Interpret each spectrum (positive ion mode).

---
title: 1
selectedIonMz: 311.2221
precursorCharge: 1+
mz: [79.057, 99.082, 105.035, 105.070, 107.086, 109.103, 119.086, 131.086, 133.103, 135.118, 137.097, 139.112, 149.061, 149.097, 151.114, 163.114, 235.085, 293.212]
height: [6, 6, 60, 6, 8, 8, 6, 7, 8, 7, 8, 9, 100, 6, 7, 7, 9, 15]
assignment: [null, "C6H11O+", "C7H5O+", "C8H9+", "C8H11+", "C8H13+", "C9H11+", "C10H11+", "C10H13+", "C10H15+", "C9H13O+", "C9H15O+", "C9H9O2+", "C10H13O+", "C10H15O+", null, null, "C18H29O3+"]
-> Best ion formula, uncertain: C18H31O4+. (p = 0.88). It comes off at 4.9 min.

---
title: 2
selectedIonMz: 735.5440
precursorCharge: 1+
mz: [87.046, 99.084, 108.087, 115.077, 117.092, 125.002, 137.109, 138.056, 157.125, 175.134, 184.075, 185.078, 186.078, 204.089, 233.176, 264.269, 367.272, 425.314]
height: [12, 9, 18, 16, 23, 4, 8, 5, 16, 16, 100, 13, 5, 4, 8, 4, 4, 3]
assignment: ["C4H7O2+", null, null, "C6H11O2+", "C6H13O2+", null, null, "C7H8NO2+", null, null, null, null, null, null, null, null, null, null]
-> Ion formula C42H76N2O6P+; adduct and structure open. (p = 0.90). It comes off at 9.5 min.

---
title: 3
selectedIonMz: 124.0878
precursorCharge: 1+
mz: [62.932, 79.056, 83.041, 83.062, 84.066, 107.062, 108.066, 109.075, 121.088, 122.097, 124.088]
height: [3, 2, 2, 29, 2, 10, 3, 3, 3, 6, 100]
assignment: [null, null, null, "C4H7N2+", null, "C6H7N2+", null, null, null, null, "C6H10N3+ precursor"]
-> Ion formula C6H10N3+; adduct and structure open. Class: Diazines. (p = 1.00). It comes off at 12.2 min.

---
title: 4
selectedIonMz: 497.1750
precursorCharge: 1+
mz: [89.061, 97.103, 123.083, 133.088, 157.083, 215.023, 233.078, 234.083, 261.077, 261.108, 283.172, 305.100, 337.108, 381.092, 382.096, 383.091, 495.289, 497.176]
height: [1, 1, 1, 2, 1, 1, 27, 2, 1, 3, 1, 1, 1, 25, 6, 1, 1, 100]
assignment: [null, null, null, null, null, null, "C11H14NaO4+", null, null, "C13H18NaO4+", null, null, null, "C19H18NaO7+", null, null, null, "C25H30NaO9+ precursor"]
-> C25H30NaO9+; most likely C25H30O9 as [M+Na]+. No structure assigned. Class: Benzene and substituted derivatives. (p = 0.91). It comes off at 5.7 min.

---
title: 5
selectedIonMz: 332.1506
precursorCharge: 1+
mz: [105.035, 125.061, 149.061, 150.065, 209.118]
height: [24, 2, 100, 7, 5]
assignment: ["C7H5O+ benzoyl", null, "C9H9O2+ (*CCOC(=O)c1ccccc1)", null, "C12H17O3+"]
-> Best structure, with high confidence: Diethylene glycol dibenzoate, O=C(OCCOCCOC(=O)c1ccccc1)c1ccccc1 (C18H18O5, [M+NH4]+). Class: Benzene and substituted derivatives. (p = 0.97). It comes off at 4.3 min.
Ranked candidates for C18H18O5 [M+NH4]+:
- Diethylene glycol dibenzoate, O=C(OCCOCCOC(=O)c1ccccc1)c1ccccc1 (0.97)
- something else (0.03)

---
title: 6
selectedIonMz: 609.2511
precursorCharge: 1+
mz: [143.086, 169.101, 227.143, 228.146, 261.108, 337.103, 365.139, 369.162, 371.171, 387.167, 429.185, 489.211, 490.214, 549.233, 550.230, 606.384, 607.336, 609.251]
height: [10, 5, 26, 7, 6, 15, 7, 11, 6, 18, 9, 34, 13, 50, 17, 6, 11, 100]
assignment: ["C11H11+", null, null, null, "C13H18NaO4+", null, "C13H26NaO10+", null, null, null, "C22H30NaO7+", null, null, null, null, null, null, "C28H42NaO13+ precursor"]
-> C28H42NaO13+; most likely C28H42O13 as [M+Na]+. No structure assigned. (p = 0.93). It comes off at 5.3 min.

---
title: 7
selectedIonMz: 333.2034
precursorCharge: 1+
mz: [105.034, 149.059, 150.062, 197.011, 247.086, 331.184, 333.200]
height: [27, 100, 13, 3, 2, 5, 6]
assignment: ["C7H5O+", null, null, null, null, null, null]
-> Ion formula C18H30NaO4+; adduct and structure open. Another ion of the same compound would help confirm this. (p = 0.97). It comes off at 6.0 min.

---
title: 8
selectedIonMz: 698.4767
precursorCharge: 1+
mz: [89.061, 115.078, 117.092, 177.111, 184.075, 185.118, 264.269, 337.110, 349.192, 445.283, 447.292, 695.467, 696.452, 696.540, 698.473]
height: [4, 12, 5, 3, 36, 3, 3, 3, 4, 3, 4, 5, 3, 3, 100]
assignment: [null, null, "C6H13O2+", null, null, "C10H17O3+", "C18H34N+", null, null, null, null, null, null, null, "C38H69NO8P+ precursor"]
-> Level 3: PC 30:4 | C38H68NO8P | [M+H]+. It comes off at 9.2 min.

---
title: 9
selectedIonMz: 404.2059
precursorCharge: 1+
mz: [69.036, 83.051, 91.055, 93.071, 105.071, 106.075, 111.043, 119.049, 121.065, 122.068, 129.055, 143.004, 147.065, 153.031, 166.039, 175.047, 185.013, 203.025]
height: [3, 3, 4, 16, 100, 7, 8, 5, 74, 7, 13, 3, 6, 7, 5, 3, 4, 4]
assignment: [null, null, null, "C7H9+", "C8H9+", null, "C6H7O2+", "C8H7O+", "C8H9O+", null, "C6H9O3+", null, "C6H11O4+", null, null, null, null, null]
-> C22H30NO6+; most likely C22H26O6 as [M+NH4]+. No structure assigned. (p = 0.94). It comes off at 5.3 min.
Ranked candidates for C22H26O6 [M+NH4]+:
- Cc1ccc(C2OC3COC(c4ccc(C)cc4)OC3C(C(O)CO)O2)cc1 (0.47)
- Cc1ccc(C2OCC(C(O)C(O)C3COC(c4ccc(C)cc4)O3)O2)cc1 (0.09)
- Cc1ccccc1C1OC2COC(c3ccccc3C)OC2C(C(O)CO)O1 (0.04)
- Cc1ccc(C2OCC(C3OC(c4ccc(C)cc4)OC3C(O)CO)O2)cc1 (0.03)
- something else (0.37)

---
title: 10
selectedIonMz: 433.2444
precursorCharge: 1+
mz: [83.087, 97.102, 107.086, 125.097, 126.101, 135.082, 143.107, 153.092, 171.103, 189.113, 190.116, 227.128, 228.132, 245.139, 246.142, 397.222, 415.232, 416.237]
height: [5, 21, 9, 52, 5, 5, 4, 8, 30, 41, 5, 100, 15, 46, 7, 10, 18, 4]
assignment: ["C6H11+", "C7H13+", "C8H11+", "C8H13O+", null, "C9H11O+", "C8H15O2+", "C9H13O2+", "C9H15O3+", "C9H17O4+", null, "C12H19O4+", null, "C12H21O5+", null, "C21H33O7+", "C21H35O8+", null]
-> Best ion formula, uncertain: C21H37O9+. It comes off at 4.9 min.

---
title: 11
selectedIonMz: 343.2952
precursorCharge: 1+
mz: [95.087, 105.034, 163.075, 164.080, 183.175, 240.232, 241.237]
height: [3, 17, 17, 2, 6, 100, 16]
assignment: [null, "C7H5O+", "C10H11O2+", null, "C12H23O+", "C15H30NO+", null]
-> Ion formula C19H39N2O3+; adduct and structure open. Class: Carboxylic acids and derivatives. (p = 1.00). It comes off at 5.2 min.

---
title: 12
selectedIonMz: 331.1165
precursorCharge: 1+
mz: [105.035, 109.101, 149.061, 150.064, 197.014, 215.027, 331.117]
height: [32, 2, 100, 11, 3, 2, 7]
assignment: ["C7H5O+", null, "C9H9O2+", null, null, null, "C18H19O6+ precursor"]
-> C18H19O6+; most likely C18H18O6 as [M+H]+. No structure assigned. Class: Benzene and substituted derivatives. (p = 0.92). It comes off at 4.8 min.
Ranked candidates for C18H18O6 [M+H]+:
- O=C(OCCOOCCOC(=O)c1ccccc1)c1ccccc1 (in silico) (0.11)
- O=C(OCCOCCOC(=O)c1ccccc1O)c1ccccc1 (in silico) (0.04)
- something else (0.85)

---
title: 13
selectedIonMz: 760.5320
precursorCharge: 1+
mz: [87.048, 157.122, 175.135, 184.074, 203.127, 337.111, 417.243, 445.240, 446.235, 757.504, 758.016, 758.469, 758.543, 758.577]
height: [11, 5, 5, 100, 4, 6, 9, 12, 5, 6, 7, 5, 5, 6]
assignment: [null, "C9H17O2+", null, null, "C10H19O4+", null, null, null, "C21H37NO7P+", null, null, null, null, null]
-> Level 3: PC O-36:8 | C44H74NO7P | [M+H]+. It comes off at 9.8 min.

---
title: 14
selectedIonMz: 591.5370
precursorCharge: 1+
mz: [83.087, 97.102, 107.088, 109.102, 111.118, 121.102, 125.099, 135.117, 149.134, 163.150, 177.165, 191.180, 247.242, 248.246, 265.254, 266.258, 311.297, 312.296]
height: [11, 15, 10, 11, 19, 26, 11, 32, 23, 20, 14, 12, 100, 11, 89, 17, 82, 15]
assignment: ["C6H11+", "C7H13+", "C8H11+", "C8H13+", "C8H15+", "C9H13+", null, "C10H15+", "C11H17+", "C12H19+", "C13H21+", "C14H23+", "C18H31+", null, "C18H33O+", null, "C20H39O2+", null]
-> Ion formula C38H71O4+; adduct and structure open. (p = 0.94). It comes off at 11.0 min.

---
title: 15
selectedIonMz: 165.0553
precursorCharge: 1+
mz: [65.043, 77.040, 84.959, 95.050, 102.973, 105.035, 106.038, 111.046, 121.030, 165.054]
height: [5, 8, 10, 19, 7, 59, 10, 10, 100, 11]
assignment: [null, "C6H5+", null, "C6H7O+", null, "C7H5O+", null, "C6H7O2+", "C7H5O2+", "C9H9O3+ precursor"]
-> Ion formula C9H9O3+; adduct and structure open. (p = 1.00). It comes off at 5.1 min.

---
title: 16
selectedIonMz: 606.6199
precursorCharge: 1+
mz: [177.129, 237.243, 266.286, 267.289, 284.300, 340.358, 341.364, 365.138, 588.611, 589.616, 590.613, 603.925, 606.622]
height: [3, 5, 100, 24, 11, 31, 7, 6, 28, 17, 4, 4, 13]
assignment: [null, null, "C18H36N+", null, null, "C22H46NO+", null, null, "C40H78NO+", null, null, null, "C40H80NO2+ precursor"]
-> Ion formula C40H80NO2+; adduct and structure open. (p = 1.00). It comes off at 10.0 min.

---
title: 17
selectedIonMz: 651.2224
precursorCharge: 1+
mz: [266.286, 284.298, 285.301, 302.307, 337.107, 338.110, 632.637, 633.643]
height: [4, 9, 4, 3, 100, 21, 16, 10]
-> Ion formula C36H36NaO10+; adduct and structure open. (p = 0.95). It comes off at 10.0 min.

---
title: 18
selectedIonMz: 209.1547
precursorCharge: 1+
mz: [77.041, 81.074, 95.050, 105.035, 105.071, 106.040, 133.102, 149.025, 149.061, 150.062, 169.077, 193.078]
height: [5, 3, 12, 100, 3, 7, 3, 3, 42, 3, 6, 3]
assignment: ["C6H5+", null, "C6H7O+", "C7H5O+", null, null, null, null, null, null, null, null]
-> Ion formula C13H21O2+; adduct and structure open. (p = 0.99). It comes off at 4.8 min.

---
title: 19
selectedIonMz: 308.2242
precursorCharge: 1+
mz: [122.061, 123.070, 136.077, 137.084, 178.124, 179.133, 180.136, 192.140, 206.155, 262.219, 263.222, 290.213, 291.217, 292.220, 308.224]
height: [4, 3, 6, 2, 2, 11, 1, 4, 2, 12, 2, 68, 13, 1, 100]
assignment: ["C7H8NO+", null, "C8H10NO+", null, null, null, null, "C12H18NO+", null, "C17H28NO+", null, "C18H28NO2+", null, null, "C18H30NO3+ precursor"]
-> C18H30NO3+; most likely C18H29NO3 as [M+H]+. No structure assigned. Class: Pyridines and derivatives. (p = 1.00). It comes off at 4.2 min.

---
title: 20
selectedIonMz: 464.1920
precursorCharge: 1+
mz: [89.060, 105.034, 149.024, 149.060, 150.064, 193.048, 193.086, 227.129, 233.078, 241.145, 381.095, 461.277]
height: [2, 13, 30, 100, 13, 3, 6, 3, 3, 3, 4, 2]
assignment: [null, "C7H5O+", "C8H5O3+", "C9H9O2+", null, null, "C11H13O3+", null, null, null, null, null]
-> C23H30NO9+; most likely C23H26O9 as [M+NH4]+. No structure assigned. Class: Benzene and substituted derivatives. (p = 0.97). It comes off at 5.1 min.
Ranked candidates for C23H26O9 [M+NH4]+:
- O=C(OCCOCCOC(=O)c1ccccc1C(=O)OCCOCCO)c1ccccc1 (in silico) (0.23)
- something else (0.77)

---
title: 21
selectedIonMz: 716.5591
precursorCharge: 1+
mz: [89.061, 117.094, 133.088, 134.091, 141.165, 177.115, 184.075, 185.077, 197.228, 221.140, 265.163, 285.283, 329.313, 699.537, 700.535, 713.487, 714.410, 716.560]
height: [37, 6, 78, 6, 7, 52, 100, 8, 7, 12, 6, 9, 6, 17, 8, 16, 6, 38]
assignment: [null, null, null, null, "C10H21+", null, null, null, "C14H29+", null, null, null, null, "C40H76O7P+", "C39H75NO7P+", null, null, "C40H79NO7P+ precursor"]
-> ether phosphatidylcholine; PC O-32:2; C40H78NO7P; [M+H]+. It comes off at 8.0 min.

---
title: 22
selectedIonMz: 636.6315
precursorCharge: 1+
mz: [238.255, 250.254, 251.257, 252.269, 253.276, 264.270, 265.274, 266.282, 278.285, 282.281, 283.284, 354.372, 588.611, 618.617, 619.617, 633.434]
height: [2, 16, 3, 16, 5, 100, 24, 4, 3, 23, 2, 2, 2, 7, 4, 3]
assignment: [null, "C17H32N+", null, "C17H34N+", null, "C18H34N+", null, null, null, "C18H36NO+", null, null, null, "C41H80NO2+", null, null]
-> Fragments are those of a ceramide. Mass fits Cer 18:1;O2/23:0, C41H81NO3, as [M+H]+. It comes off at 10.4 min.

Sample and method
Source: Homo sapiens
Mass spectrometer: maXis
Preparation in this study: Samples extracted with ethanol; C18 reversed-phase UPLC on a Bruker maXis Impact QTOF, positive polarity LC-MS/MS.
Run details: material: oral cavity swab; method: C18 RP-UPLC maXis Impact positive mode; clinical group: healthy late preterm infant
